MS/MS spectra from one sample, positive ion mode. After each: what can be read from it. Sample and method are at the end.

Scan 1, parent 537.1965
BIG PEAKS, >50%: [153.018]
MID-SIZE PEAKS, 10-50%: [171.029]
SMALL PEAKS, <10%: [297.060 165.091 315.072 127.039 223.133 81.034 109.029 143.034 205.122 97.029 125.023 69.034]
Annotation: Composition C26H33O12+; not identified further. (p = 0.99). CE 27.5.
Fragment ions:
  81.034 = C5H5O+
  97.029 = C5H5O2+
  109.029 = C6H5O2+
  127.039 = C6H7O3+
  143.034 = C6H7O4+
  153.018 = C7H5O4+
  165.091 = C10H13O2+
  171.029 = C7H7O5+
  205.122 = C13H17O2+
  223.133 = C13H19O3+
  297.060 = C13H13O8+
  315.072 = C13H15O9+

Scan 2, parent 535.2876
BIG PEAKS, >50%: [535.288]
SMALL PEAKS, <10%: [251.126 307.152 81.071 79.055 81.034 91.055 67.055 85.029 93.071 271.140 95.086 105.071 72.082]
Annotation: Ion C27H44NaO9+, likely [M+Na]+ of C27H44O9; structure open. (p = 0.93). CE 27.5.
Fragment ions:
  67.055 = C5H7+
  79.055 = C6H7+
  81.034 = C5H5O+
  81.071 = C6H9+
  85.029 = C4H5O2+
  91.055 = C7H7+
  93.071 = C7H9+
  95.086 = C7H11+
  105.071 = C8H9+
  251.126 = C12H20NaO4+
  307.152 = C15H24NaO5+
  535.288 = precursor

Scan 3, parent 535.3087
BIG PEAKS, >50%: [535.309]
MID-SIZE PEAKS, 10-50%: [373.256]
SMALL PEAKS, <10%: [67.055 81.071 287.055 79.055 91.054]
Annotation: Ion C24H48NaO11+, likely [M+Na]+ of C24H48O11; structure open. (p = 0.96). CE 27.5.
Fragment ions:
  67.055 = C5H7+
  79.055 = C6H7+
  81.071 = C6H9+
  91.054 = C7H7+
  373.256 = C18H38NaO6+
  535.309 = precursor

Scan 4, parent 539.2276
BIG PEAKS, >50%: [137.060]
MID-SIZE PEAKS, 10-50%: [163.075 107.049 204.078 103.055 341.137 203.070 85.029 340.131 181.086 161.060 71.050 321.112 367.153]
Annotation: Composition C30H35O9+; not identified further. (p = 0.99). CE 27.5.
Fragment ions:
  71.050 = C4H7O+
  85.029 = C4H5O2+
  103.055 = C8H7+
  107.049 = C7H7O+
  137.060 = C8H9O2+
  161.060 = C10H9O2+
  163.075 = C10H11O2+
  181.086 = C10H13O3+
  203.070 = C12H11O3+
  204.078 = C12H12O3+•
  321.112 = C20H17O4+
  340.131 = C20H20O5+•

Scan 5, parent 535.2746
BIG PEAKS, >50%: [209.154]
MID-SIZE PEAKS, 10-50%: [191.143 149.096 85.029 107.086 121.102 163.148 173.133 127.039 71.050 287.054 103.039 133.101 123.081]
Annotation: Ion C25H43O12+, likely [M+H]+ of C25H42O12; structure open. (p = 0.93). CE 27.5.
Fragment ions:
  71.050 = C4H7O+
  85.029 = C4H5O2+
  103.039 = C4H7O3+
  107.086 = C8H11+
  121.102 = C9H13+
  123.081 = C8H11O+
  127.039 = C6H7O3+
  133.101 = C10H13+
  149.096 = C10H13O+
  163.148 = C12H19+
  173.133 = C13H17+
  191.143 = C13H19O+
  209.154 = C13H21O2+

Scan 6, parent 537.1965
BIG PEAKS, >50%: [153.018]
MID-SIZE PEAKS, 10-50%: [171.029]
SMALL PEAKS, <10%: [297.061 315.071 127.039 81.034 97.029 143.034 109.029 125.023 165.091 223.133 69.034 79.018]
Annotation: Composition C26H33O12+; not identified further. (p = 0.99). CE 27.5.
Chance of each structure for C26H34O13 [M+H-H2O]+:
  CC(C=CC1(O)C2(C)COC1(C)CC(=O)C2)OC1OC(COC(=O)c2cc(O)c(O)c(O)c2)C(O)C(O)C1O: 0.13
  not listed: 0.87
Fragment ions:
  81.034 = C5H5O+
  97.029 = C5H5O2+
  109.029 = C6H5O2+
  127.039 = C6H7O3+
  143.034 = C6H7O4+
  153.018 = C7H5O4+
  171.029 = C7H7O5+
  297.061 = C13H13O8+
  315.071 = C13H15O9+

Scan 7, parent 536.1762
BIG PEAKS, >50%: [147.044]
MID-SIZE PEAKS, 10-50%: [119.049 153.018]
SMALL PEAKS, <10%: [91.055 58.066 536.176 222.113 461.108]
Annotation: Best ion formula, uncertain: C25H30NO12+. (p = 0.84). CE 27.5.
Fragment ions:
  91.055 = C7H7+
  119.049 = C8H7O+
  147.044 = C9H7O2+
  153.018 = C7H5O4+
  536.176 = precursor

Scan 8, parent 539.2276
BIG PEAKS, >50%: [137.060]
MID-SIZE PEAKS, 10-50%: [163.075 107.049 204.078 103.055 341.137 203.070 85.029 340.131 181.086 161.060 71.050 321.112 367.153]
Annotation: Composition C30H35O9+; not identified further. (p = 0.99). CE 27.5.
Fragment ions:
  71.050 = C4H7O+
  85.029 = C4H5O2+
  103.055 = C8H7+
  107.049 = C7H7O+
  137.060 = C8H9O2+
  161.060 = C10H9O2+
  163.075 = C10H11O2+
  181.086 = C10H13O3+
  203.070 = C12H11O3+
  204.078 = C12H12O3+•
  321.112 = C20H17O4+
  340.131 = C20H20O5+•

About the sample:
Study organism: Cheniella glauca
Instrument: Q Exactive
Study: Reference metabolome of Cheniella glauca, several tissues, redundant spectra removed
